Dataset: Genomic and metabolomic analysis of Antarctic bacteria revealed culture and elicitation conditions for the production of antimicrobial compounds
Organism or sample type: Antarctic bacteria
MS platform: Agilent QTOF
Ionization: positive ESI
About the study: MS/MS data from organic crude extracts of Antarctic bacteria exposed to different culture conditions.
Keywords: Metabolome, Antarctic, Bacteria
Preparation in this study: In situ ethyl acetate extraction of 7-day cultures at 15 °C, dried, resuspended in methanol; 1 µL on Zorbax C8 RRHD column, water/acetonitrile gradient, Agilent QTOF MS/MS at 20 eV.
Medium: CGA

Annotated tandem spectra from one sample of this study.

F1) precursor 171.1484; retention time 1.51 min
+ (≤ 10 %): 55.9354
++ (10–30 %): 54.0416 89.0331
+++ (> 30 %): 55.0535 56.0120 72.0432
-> Ion C9H19N2O+, likely [M+H]+ of C9H18N2O; structure open.
Peak formulas, by exact mass: 72.0432 = C3H6NO+; 56.0120 = C2H2NO+; 55.0535 = C4H7+
Chance of each structure for C9H18N2O [M+H]+: 3-Cyclohexyl-1,1-dimethylurea, CN(C)C(=O)NC1CCCCC1 (21%); other (79%)

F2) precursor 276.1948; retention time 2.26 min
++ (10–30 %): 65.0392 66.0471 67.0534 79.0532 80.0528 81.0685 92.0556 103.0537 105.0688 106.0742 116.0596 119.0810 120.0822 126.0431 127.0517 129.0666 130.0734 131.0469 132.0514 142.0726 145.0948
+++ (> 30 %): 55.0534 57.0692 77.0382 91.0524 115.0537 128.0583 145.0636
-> Composition C17H26NO2+; not identified further.
Peak formulas, by exact mass: 145.0636 = C10H9O+; 115.0537 = C9H7+; 105.0688 = C8H9+; 103.0537 = C8H7+; 91.0524 = C7H7+; 81.0685 = C6H9+; 79.0532 = C6H7+; 77.0382 = C6H5+; 67.0534 = C5H7+; 65.0392 = C5H5+; 57.0692 = C4H9+; 55.0534 = C4H7+

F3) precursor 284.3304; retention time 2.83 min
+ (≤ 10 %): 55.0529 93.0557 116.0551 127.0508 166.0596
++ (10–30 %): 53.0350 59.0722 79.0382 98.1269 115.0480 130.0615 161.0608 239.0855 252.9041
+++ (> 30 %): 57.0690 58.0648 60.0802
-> Composition C19H42N+; not identified further. Class: Organonitrogen compounds.
Peak formulas, by exact mass: 60.0802 = C3H10N+; 58.0648 = C3H8N+; 57.0690 = C4H9+; 55.0529 = C4H7+

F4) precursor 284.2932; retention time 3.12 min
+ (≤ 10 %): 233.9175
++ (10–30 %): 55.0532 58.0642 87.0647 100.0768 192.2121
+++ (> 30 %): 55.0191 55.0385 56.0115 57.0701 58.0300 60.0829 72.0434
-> Composition C18H38NO+; not identified further.
Peak formulas, by exact mass: 100.0768 = C5H10NO+; 72.0434 = C3H6NO+; 58.0642 = C3H8N+; 58.0300 = C2H4NO+; 57.0701 = C4H9+; 55.0532 = C4H7+; 55.0191 = C3H3O+
